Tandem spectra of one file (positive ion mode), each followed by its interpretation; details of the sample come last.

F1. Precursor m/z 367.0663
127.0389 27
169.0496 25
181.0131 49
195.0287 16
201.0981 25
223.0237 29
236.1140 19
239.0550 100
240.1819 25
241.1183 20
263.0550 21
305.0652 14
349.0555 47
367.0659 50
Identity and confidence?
Tentative composition C16H15O10+. (p = 0.79). Retention time: 1.9 min.
Fragment ions: m/z 127.0389 C6H7O3+; m/z 169.0496 C8H9O4+; m/z 181.0131 C8H5O5+; m/z 195.0287 C9H7O5+; m/z 223.0237 C10H7O6+; m/z 239.0550 C11H11O6+; m/z 263.0550 C13H11O6+; m/z 305.0652 C15H13O7+; m/z 349.0555 C16H13O9+; m/z 367.0659 precursor

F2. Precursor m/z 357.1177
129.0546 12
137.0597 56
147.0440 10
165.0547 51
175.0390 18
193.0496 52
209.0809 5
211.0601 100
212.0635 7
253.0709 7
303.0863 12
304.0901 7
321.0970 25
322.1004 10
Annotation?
Ion C16H21O9+, likely [M+H]+ of C16H20O9; structure open. (p = 0.91). Retention time: 1.9 min.
Fragment ions: m/z 129.0546 C6H9O3+; m/z 137.0597 C8H9O2+; m/z 147.0440 C9H7O2+; m/z 165.0547 C9H9O3+; m/z 175.0390 C10H7O3+; m/z 193.0496 C10H9O4+; m/z 209.0809 C11H13O4+; m/z 211.0601 C10H11O5+; m/z 253.0709 C12H13O6+; m/z 303.0863 C16H15O6+; m/z 321.0970 C16H17O7+

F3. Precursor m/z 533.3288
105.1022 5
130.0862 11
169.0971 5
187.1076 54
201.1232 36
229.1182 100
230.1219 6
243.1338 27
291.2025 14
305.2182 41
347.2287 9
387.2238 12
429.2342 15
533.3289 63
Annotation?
Ion C23H45N6O8+, likely [M+H]+ of C23H44N6O8; structure open. Likely class: Fatty Acyls. (p = 1.00). Retention time: 1.9 min.
Fragment ions: m/z 105.1022 C4H13N2O+; m/z 130.0862 C6H12NO2+; m/z 169.0971 C8H13N2O2+; m/z 187.1076 C8H15N2O3+; m/z 201.1232 C9H17N2O3+; m/z 229.1182 C10H17N2O4+; m/z 243.1338 C11H19N2O4+; m/z 291.2025 C12H27N4O4+; m/z 305.2182 C13H29N4O4+; m/z 347.2287 C15H31N4O5+; m/z 387.2238 C17H31N4O6+; m/z 429.2342 C19H33N4O7+; m/z 533.3289 precursor

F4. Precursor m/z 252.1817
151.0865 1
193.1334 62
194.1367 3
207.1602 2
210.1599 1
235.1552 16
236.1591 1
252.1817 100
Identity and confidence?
Ion C12H22N5O+, likely [M+H]+ of C12H21N5O; structure open. (p = 0.98). Retention time: 1.9 min.
Fragment ions: m/z 193.1334 C11H17N2O+; m/z 235.1552 C12H19N4O+; m/z 252.1817 precursor
Ranked candidates for C12H21N5O [M+H]+: Arglecin, CC(C)Cc1ncc(CCCNC(=N)N)[nH]c1=O 0.21; CC(C)C1C(=O)C(CCCNC(=N)N)=NC=C1N 0.08; C=C1NC(CCCN=C(N)N)C(=O)N2CCCC12 (in silico) 0.03; none of these 0.68

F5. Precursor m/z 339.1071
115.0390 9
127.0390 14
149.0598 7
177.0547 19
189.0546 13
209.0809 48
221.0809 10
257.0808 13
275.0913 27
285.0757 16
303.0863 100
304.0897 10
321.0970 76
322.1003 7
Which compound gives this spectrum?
Composition C16H19O8+; not identified further. (p = 1.00). Retention time: 2.0 min.
Fragment ions: m/z 115.0390 C5H7O3+; m/z 127.0390 C6H7O3+; m/z 149.0598 C9H9O2+; m/z 177.0547 C10H9O3+; m/z 189.0546 C11H9O3+; m/z 209.0809 C11H13O4+; m/z 221.0809 C12H13O4+; m/z 257.0808 C15H13O4+; m/z 275.0913 C15H15O5+; m/z 285.0757 C16H13O5+; m/z 303.0863 C16H15O6+; m/z 321.0970 C16H17O7+

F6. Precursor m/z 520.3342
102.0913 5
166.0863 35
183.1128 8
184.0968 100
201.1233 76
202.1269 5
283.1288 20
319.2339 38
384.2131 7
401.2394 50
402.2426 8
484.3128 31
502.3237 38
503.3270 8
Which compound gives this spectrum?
Ion C23H46N5O8+, likely [M+H]+ of C23H45N5O8; structure open. Likely class: Fatty Acyls. (p = 0.98). Retention time: 2.0 min.
Fragment ions: m/z 102.0913 C5H12NO+; m/z 166.0863 C9H12NO2+; m/z 183.1128 C9H15N2O2+; m/z 184.0968 C9H14NO3+; m/z 201.1233 C9H17N2O3+; m/z 283.1288 C13H19N2O5+; m/z 319.2339 C14H31N4O4+; m/z 401.2394 C18H33N4O6+; m/z 484.3128 C23H42N5O6+; m/z 502.3237 C23H44N5O7+

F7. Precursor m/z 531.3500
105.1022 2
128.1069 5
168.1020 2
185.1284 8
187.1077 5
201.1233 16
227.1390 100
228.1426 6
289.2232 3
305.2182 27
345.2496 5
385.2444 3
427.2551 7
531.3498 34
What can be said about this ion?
Ion C24H47N6O7+, likely [M+H]+ of C24H46N6O7; structure open. Likely class: Fatty Acyls. (p = 0.94). Retention time: 2.0 min.
Fragment ions: m/z 128.1069 C7H14NO+; m/z 185.1284 C9H17N2O2+; m/z 187.1077 C8H15N2O3+; m/z 201.1233 C9H17N2O3+; m/z 227.1390 C11H19N2O3+; m/z 305.2182 C13H29N4O4+; m/z 345.2496 C16H33N4O4+; m/z 427.2551 C20H35N4O6+; m/z 531.3498 precursor
Ranked candidates for C24H46N6O7 [M+H]+: CC(=O)NCCCCCNC(=O)CCC(=O)N(O)CCCCCNC(=O)CCC(=O)N(O)CCCCN (in silico) 0.07; CC(=O)N(O)CCCCCNC(=O)CCC(=O)N(O)CCCCCNC(=O)CCC(=O)NCCCCN (in silico) 0.05; none of these 0.88

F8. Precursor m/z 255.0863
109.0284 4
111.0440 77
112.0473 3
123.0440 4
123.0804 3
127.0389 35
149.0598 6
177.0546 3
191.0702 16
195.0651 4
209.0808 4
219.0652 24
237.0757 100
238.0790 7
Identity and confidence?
Ion C12H15O6+, likely [M+H]+ of C12H14O6; structure open. (p = 0.93). Retention time: 2.1 min.
Fragment ions: m/z 109.0284 C6H5O2+; m/z 111.0440 C6H7O2+; m/z 123.0440 C7H7O2+; m/z 127.0389 C6H7O3+; m/z 149.0598 C9H9O2+; m/z 191.0702 C11H11O3+; m/z 195.0651 C10H11O4+; m/z 219.0652 C12H11O4+; m/z 237.0757 C12H13O5+

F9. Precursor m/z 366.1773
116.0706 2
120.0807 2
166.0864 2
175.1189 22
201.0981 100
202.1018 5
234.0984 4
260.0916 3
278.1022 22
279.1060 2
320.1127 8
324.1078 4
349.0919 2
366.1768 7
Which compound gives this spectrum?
Ion C16H24N5O5+, likely [M+H]+ of C16H23N5O5; structure open. Likely class: Carboxylic acids and derivatives. (p = 0.93). Retention time: 2.1 min.
Fragment ions: m/z 175.1189 C6H15N4O2+; m/z 201.0981 C7H13N4O3+; m/z 234.0984 C10H12N5O2+; m/z 278.1022 C14H16NO5+; m/z 366.1768 precursor

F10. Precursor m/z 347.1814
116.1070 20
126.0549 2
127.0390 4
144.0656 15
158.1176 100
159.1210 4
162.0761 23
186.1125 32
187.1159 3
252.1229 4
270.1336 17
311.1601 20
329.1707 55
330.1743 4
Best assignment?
Ion C15H27N2O7+, likely [M+H]+ of C15H26N2O7; structure open. (p = 0.83). Retention time: 2.1 min.
Fragment ions: m/z 116.1070 C6H14NO+; m/z 127.0390 C6H7O3+; m/z 144.0656 C6H10NO3+; m/z 158.1176 C8H16NO2+; m/z 162.0761 C6H12NO4+; m/z 186.1125 C9H16NO3+; m/z 270.1336 C13H20NO5+; m/z 311.1601 C15H23N2O5+; m/z 329.1707 C15H25N2O6+

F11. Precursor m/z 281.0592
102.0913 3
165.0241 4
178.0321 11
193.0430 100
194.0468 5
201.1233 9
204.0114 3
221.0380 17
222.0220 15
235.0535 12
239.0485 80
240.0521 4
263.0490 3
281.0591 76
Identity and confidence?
Ion C12H13N2O4S+, likely [M+H]+ of C12H12N2O4S; structure open. Likely class: Carboxylic acids and derivatives. (p = 1.00). Retention time: 2.1 min.
Fragment ions: m/z 178.0321 C9H8NOS+; m/z 193.0430 C9H9N2OS+; m/z 221.0380 C10H9N2O2S+; m/z 222.0220 C10H8NO3S+; m/z 235.0535 C11H11N2O2S+; m/z 239.0485 C10H11N2O3S+; m/z 281.0591 precursor
Ranked candidates for C12H12N2O4S [M+H]+: CC(=O)NC(Cc1cc(O)c2ncsc2c1)C(=O)O (in silico) 0.16; CC(=O)NC(Cc1ccc(O)c2ncsc12)C(=O)O (in silico) 0.03; none of these 0.81

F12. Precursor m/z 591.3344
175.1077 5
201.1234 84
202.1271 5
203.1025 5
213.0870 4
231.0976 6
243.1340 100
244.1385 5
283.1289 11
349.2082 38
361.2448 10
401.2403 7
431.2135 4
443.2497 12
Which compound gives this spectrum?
Ion C25H47N6O10+, likely [M+H]+ of C25H46N6O10; structure open. (p = 0.98). Retention time: 2.2 min.
Fragment ions: m/z 175.1077 C7H15N2O3+; m/z 201.1234 C9H17N2O3+; m/z 203.1025 C8H15N2O4+; m/z 213.0870 C9H13N2O4+; m/z 231.0976 C9H15N2O5+; m/z 243.1340 C11H19N2O4+; m/z 349.2082 C14H29N4O6+; m/z 361.2448 C16H33N4O5+; m/z 401.2403 C18H33N4O6+; m/z 431.2135 C18H31N4O8+; m/z 443.2497 C20H35N4O7+

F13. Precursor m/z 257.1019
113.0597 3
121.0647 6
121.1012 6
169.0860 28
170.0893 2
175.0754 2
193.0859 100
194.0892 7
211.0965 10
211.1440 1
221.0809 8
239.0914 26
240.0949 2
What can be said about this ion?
Ion C12H17O6+, likely [M+H]+ of C12H16O6; structure open. (p = 0.93). Retention time: 2.2 min.
Fragment ions: m/z 121.0647 C8H9O+; m/z 121.1012 C9H13+; m/z 169.0860 C9H13O3+; m/z 193.0859 C11H13O3+; m/z 211.0965 C11H15O4+; m/z 221.0809 C12H13O4+; m/z 239.0914 C12H15O5+
Ranked candidates for C12H16O6 [M+H]+: CC1(C)CC(=O)C(C(CC(=O)O)C(=O)O)=C(O)C1 0.32; 2-[4-(1-carboxyethyl)-2,5-dioxocyclohexyl]propanoic acid, CC(C(=O)O)C1CC(=O)C(C(C)C(=O)O)CC1=O 0.05; Paralactonic acid D, CC1C=C(CCC(=O)O)C(=O)OC1CCC(=O)O 0.04; 2,4-diacetyl-2,4-dimethylcyclobutane-1,3-dicarboxylic acid, CC(=O)C1(C)C(C(=O)O)C(C)(C(C)=O)C1C(=O)O 0.04; none of these 0.55

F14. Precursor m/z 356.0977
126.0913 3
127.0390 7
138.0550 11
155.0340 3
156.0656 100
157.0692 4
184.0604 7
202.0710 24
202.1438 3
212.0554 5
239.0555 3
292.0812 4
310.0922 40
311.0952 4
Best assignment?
Ion C15H18NO9+, likely [M+H]+ of C15H17NO9; structure open. Likely class: Carboxylic acids and derivatives. (p = 0.86). Retention time: 2.2 min.
Fragment ions: m/z 127.0390 C6H7O3+; m/z 138.0550 C7H8NO2+; m/z 156.0656 C7H10NO3+; m/z 184.0604 C8H10NO4+; m/z 202.0710 C8H12NO5+; m/z 212.0554 C9H10NO5+; m/z 292.0812 C14H14NO6+; m/z 310.0922 C14H16NO7+

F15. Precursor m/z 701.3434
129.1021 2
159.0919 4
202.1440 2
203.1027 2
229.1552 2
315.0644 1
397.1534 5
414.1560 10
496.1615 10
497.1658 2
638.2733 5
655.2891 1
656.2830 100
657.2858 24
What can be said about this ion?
No annotation. Retention time: 2.2 min.

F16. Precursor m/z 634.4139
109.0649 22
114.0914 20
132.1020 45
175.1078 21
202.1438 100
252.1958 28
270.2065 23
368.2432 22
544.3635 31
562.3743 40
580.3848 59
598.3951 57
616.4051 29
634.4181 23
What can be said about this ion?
Ion C32H60NO11+, likely [M+H]+ of C32H59NO11; structure open. Likely class: Fatty Acyls. (p = 0.99). Retention time: 2.2 min.
Fragment ions: m/z 109.0649 C7H9O+; m/z 114.0914 C6H12NO+; m/z 132.1020 C6H14NO2+; m/z 202.1438 C10H20NO3+; m/z 252.1958 C15H26NO2+; m/z 270.2065 C15H28NO3+; m/z 368.2432 C20H34NO5+; m/z 544.3635 C32H50NO6+; m/z 562.3743 C32H52NO7+; m/z 580.3848 C32H54NO8+; m/z 598.3951 C32H56NO9+; m/z 616.4051 C32H58NO10+; m/z 634.4181 precursor
Ranked candidates for C32H59NO11 [M+H]+: CCC(=O)CC(O)CC(O)CC(O)C=CCC(O)CC(O)CC(O)CC(O)C=CCC(O)CC(O)CCCNC(=O)C(C)C (in silico) 0.08; C=CCC(O)C(C)C(=O)CC(O)CC(O)CC(O)C=CCC(O)CC(O)CC(O)CC(O)C=CCC(O)CC(O)CCCN 0.06; none of these 0.86

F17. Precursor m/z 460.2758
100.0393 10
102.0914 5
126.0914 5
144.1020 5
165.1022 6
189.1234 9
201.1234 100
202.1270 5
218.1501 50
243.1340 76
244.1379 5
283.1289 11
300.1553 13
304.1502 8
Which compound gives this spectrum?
Ion C20H38N5O7+, likely [M+H]+ of C20H37N5O7; structure open. Likely class: Fatty Acyls. (p = 0.94). Retention time: 2.3 min.
Fragment ions: m/z 100.0393 C4H6NO2+; m/z 102.0914 C5H12NO+; m/z 126.0914 C7H12NO+; m/z 144.1020 C7H14NO2+; m/z 165.1022 C9H13N2O+; m/z 189.1234 C8H17N2O3+; m/z 201.1234 C9H17N2O3+; m/z 218.1501 C9H20N3O3+; m/z 243.1340 C11H19N2O4+; m/z 283.1289 C13H19N2O5+; m/z 300.1553 C13H22N3O5+; m/z 304.1502 C12H22N3O6+
Ranked candidates for C20H37N5O7 [M+H]+: CC(=O)N(O)CCCCCNC(=O)CCC(=O)N(O)CCCCCNC(=O)CCC(N)=O (in silico) 0.18; none of these 0.82

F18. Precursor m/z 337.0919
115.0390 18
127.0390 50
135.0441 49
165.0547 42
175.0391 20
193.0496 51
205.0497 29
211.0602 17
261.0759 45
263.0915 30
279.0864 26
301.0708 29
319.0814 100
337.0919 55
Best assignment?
Composition C16H17O8+; not identified further. (p = 0.99). Retention time: 2.4 min.
Fragment ions: m/z 115.0390 C5H7O3+; m/z 127.0390 C6H7O3+; m/z 135.0441 C8H7O2+; m/z 165.0547 C9H9O3+; m/z 175.0391 C10H7O3+; m/z 193.0496 C10H9O4+; m/z 205.0497 C11H9O4+; m/z 211.0602 C10H11O5+; m/z 261.0759 C14H13O5+; m/z 263.0915 C14H15O5+; m/z 279.0864 C14H15O6+; m/z 301.0708 C16H13O6+; m/z 319.0814 C16H15O7+; m/z 337.0919 precursor

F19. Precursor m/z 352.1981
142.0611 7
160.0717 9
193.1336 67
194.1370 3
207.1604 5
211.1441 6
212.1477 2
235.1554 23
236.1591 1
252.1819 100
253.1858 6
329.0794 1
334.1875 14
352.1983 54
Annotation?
Tentative composition C16H26N5O4+. (p = 0.51). Retention time: 2.5 min.
Fragment ions: m/z 142.0611 C5H8N3O2+; m/z 160.0717 C5H10N3O3+; m/z 193.1336 C11H17N2O+; m/z 207.1604 C11H19N4+; m/z 211.1441 C11H19N2O2+; m/z 235.1554 C12H19N4O+; m/z 252.1819 C12H22N5O+; m/z 334.1875 C16H24N5O3+; m/z 352.1983 precursor

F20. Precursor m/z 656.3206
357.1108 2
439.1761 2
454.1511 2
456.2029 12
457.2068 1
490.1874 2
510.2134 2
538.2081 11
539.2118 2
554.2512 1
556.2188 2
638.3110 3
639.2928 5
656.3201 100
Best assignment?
Formula C32H42FN7O7 ([M+H]+), rings plus double bonds: 15. No structure assigned. Retention time: 2.5 min.
Fragment ions: m/z 454.1511 C22H21FN5O5+; m/z 490.1874 C28H28NO7+; m/z 538.2081 C27H29FN5O6+; m/z 556.2188 C27H31FN5O7+; m/z 638.3110 C32H41FN7O6+; m/z 639.2928 C32H40FN6O7+; m/z 656.3201 precursor

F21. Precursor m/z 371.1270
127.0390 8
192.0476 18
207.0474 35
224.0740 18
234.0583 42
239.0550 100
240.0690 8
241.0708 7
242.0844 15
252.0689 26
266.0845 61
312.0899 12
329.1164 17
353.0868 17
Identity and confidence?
Ion C16H23N2O6S+, likely [M+H]+ of C16H22N2O6S; structure open. Likely class: Carboxylic acids and derivatives. (p = 0.93). Retention time: 2.5 min.
Fragment ions: m/z 127.0390 C6H7O3+; m/z 192.0476 C10H10NOS+; m/z 207.0474 C11H11O2S+; m/z 224.0740 C11H14NO2S+; m/z 234.0583 C12H12NO2S+; m/z 239.0550 C11H11O6+; m/z 240.0690 C11H14NO3S+; m/z 241.0708 C11H13O6+; m/z 242.0844 C11H16NO3S+; m/z 252.0689 C12H14NO3S+; m/z 266.0845 C13H16NO3S+; m/z 312.0899 C14H18NO5S+; m/z 329.1164 C14H21N2O5S+

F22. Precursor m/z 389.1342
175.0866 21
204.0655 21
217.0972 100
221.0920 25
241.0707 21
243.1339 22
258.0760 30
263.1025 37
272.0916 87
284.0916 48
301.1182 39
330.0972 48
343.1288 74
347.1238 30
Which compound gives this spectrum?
Ion C19H21N2O7+, likely [M+H]+ of C19H20N2O7; structure open. (p = 0.94). Retention time: 2.6 min.
Fragment ions: m/z 175.0866 C10H11N2O+; m/z 204.0655 C11H10NO3+; m/z 217.0972 C12H13N2O2+; m/z 221.0920 C11H13N2O3+; m/z 241.0707 C11H13O6+; m/z 258.0760 C14H12NO4+; m/z 263.1025 C13H15N2O4+; m/z 272.0916 C15H14NO4+; m/z 284.0916 C16H14NO4+; m/z 301.1182 C16H17N2O4+; m/z 330.0972 C17H16NO6+; m/z 343.1288 C18H19N2O5+; m/z 347.1238 C17H19N2O6+

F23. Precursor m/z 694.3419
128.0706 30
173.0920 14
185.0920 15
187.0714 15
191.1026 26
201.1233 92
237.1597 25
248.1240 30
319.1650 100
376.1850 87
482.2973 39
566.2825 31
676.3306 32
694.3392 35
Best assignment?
Level 4: C37H45F2N5O6 | [M+H]+. Retention time: 2.6 min.
Fragment ions: m/z 128.0706 C6H10NO2+; m/z 173.0920 C7H13N2O3+; m/z 185.0920 C8H13N2O3+; m/z 187.0714 C7H11N2O4+; m/z 191.1026 C7H15N2O4+; m/z 201.1233 C9H17N2O3+; m/z 676.3306 C37H44F2N5O5+; m/z 694.3392 precursor

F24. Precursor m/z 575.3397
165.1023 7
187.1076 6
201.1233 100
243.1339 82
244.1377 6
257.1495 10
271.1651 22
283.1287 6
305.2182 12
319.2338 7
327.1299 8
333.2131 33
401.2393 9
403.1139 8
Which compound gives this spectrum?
Ion C25H47N6O9+, likely [M+H]+ of C25H46N6O9; structure open. (p = 0.96). Retention time: 2.6 min.
Fragment ions: m/z 165.1023 C9H13N2O+; m/z 187.1076 C8H15N2O3+; m/z 201.1233 C9H17N2O3+; m/z 243.1339 C11H19N2O4+; m/z 257.1495 C12H21N2O4+; m/z 271.1651 C13H23N2O4+; m/z 283.1287 C13H19N2O5+; m/z 305.2182 C13H29N4O4+; m/z 319.2338 C14H31N4O4+; m/z 327.1299 C13H19N4O6+; m/z 333.2131 C14H29N4O5+; m/z 401.2393 C18H33N4O6+

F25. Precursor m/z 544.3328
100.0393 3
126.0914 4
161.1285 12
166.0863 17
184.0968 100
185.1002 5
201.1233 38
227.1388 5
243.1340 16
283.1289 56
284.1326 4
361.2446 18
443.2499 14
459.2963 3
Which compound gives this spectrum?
Ion C25H46N5O8+, likely [M+H]+ of C25H45N5O8; structure open. Likely class: Fatty Acyls. (p = 0.99). Retention time: 2.7 min.
Fragment ions: m/z 161.1285 C7H17N2O2+; m/z 166.0863 C9H12NO2+; m/z 184.0968 C9H14NO3+; m/z 201.1233 C9H17N2O3+; m/z 227.1388 C11H19N2O3+; m/z 243.1340 C11H19N2O4+; m/z 283.1289 C13H19N2O5+; m/z 361.2446 C16H33N4O5+; m/z 443.2499 C20H35N4O7+

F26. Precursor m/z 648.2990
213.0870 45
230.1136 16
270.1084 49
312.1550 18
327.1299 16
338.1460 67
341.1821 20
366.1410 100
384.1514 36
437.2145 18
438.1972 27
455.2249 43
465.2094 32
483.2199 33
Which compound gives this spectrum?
Ion C29H42N7O10+, likely [M+H]+ of C29H41N7O10; structure open. (p = 0.90). Retention time: 2.8 min.
Fragment ions: m/z 213.0870 C9H13N2O4+; m/z 230.1136 C9H16N3O4+; m/z 270.1084 C11H16N3O5+; m/z 312.1550 C14H22N3O5+; m/z 384.1514 C15H22N5O7+; m/z 438.1972 C19H28N5O7+; m/z 455.2249 C19H31N6O7+; m/z 465.2094 C20H29N6O7+; m/z 483.2199 C20H31N6O8+

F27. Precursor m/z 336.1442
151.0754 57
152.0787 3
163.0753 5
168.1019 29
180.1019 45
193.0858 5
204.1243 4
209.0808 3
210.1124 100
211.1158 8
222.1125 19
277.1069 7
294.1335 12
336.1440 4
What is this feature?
Composition C17H22NO6+; not identified further. (p = 0.94). Retention time: 2.8 min.
Fragment ions: m/z 151.0754 C9H11O2+; m/z 163.0753 C10H11O2+; m/z 168.1019 C9H14NO2+; m/z 180.1019 C10H14NO2+; m/z 193.0858 C11H13O3+; m/z 210.1124 C11H16NO3+; m/z 222.1125 C12H16NO3+; m/z 277.1069 C15H17O5+; m/z 294.1335 C15H20NO5+; m/z 336.1440 precursor

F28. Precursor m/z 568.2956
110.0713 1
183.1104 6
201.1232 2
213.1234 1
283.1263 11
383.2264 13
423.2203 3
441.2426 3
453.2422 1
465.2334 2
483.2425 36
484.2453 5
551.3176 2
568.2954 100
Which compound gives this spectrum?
Unassigned. Retention time: 2.8 min.

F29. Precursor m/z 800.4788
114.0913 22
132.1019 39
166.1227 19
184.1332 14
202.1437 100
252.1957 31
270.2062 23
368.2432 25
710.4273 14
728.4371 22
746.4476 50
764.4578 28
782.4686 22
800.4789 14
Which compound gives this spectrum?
Ion C41H70NO14+, likely [M+H]+ of C41H69NO14; structure open. Likely class: Fatty Acyls. (p = 0.97). Retention time: 2.8 min.
Fragment ions: m/z 114.0913 C6H12NO+; m/z 132.1019 C6H14NO2+; m/z 166.1227 C10H16NO+; m/z 184.1332 C10H18NO2+; m/z 202.1437 C10H20NO3+; m/z 252.1957 C15H26NO2+; m/z 270.2062 C15H28NO3+; m/z 368.2432 C20H34NO5+; m/z 710.4273 C41H60NO9+; m/z 728.4371 C41H62NO10+; m/z 746.4476 C41H64NO11+; m/z 764.4578 C41H66NO12+; m/z 782.4686 C41H68NO13+; m/z 800.4789 precursor

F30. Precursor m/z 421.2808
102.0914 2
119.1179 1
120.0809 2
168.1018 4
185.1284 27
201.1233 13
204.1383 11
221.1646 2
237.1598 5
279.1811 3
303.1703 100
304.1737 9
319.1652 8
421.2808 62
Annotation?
Ion C22H37N4O4+, likely [M+H]+ of C22H36N4O4; structure open. Likely class: Benzene and substituted derivatives. (p = 0.97). Retention time: 2.8 min.
Fragment ions: m/z 185.1284 C9H17N2O2+; m/z 201.1233 C9H17N2O3+; m/z 204.1383 C13H18NO+; m/z 237.1598 C13H21N2O2+; m/z 303.1703 C17H23N2O3+; m/z 319.1652 C17H23N2O4+; m/z 421.2808 precursor
Ranked candidates for C22H36N4O4 [M+H]+: NCCCCCN(O)C(=O)CCC(=O)NCCCCCNC(=O)Cc1ccccc1 (in silico) 0.20; none of these 0.80

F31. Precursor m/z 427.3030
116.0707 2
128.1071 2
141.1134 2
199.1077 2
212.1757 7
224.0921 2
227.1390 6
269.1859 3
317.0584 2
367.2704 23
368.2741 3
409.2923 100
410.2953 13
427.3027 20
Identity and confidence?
Level 3: C20H38N6O4 | [M+H]+ | leupeptin or isomer | CC(=O)NC(CC(C)C)C(=O)NC(CC(C)C)C(=O)NC(C=O)CCCN=C(N)N. Compound class: Organic acids and derivatives > Carboxylic acids and derivatives. Retention time: 2.8 min.
Fragment ions: m/z 141.1134 C6H13N4+; m/z 212.1757 C11H22N3O+; m/z 269.1859 C14H25N2O3+; m/z 367.2704 C19H35N4O3+; m/z 409.2923 C20H37N6O3+; m/z 427.3027 precursor

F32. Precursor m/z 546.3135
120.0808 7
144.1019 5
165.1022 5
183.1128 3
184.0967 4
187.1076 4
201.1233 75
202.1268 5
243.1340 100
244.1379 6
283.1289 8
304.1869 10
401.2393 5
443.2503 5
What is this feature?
Ion C24H44N5O9+, likely [M+H]+ of C24H43N5O9; structure open. Likely class: Fatty Acyls. (p = 0.93). Retention time: 2.8 min.
Fragment ions: m/z 120.0808 C8H10N+; m/z 144.1019 C7H14NO2+; m/z 165.1022 C9H13N2O+; m/z 201.1233 C9H17N2O3+; m/z 243.1340 C11H19N2O4+; m/z 283.1289 C13H19N2O5+; m/z 304.1869 C13H26N3O5+; m/z 401.2393 C18H33N4O6+; m/z 443.2503 C20H35N4O7+
Ranked candidates for C24H43N5O9 [M+H]+: CC(=O)N(O)CCCCCNC(=O)CCC(=O)N(O)CCCCCNC(=O)CCC(=O)N(O)CCCC=O (in silico) 0.16; CC(=O)N(O)CCCCCNC(=O)CCC(=O)N(O)CCCCCNC(=O)CCC(=O)NCCCC(=O)O (in silico) 0.04; none of these 0.80

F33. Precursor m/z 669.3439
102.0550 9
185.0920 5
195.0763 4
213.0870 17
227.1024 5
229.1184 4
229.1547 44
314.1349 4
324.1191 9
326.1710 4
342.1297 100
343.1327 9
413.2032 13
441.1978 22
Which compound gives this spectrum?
Not annotated. Retention time: 2.8 min.

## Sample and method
Organism or sample type: Streptomyces sp.
Instrument: Q Exactive
Study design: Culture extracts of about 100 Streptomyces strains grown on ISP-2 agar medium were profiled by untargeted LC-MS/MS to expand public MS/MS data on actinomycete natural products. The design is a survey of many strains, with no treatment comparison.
Time: 14 days
Extract: methanol
Method: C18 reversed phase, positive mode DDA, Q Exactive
Material: culture extract
Medium: ISP-2 agar
Project: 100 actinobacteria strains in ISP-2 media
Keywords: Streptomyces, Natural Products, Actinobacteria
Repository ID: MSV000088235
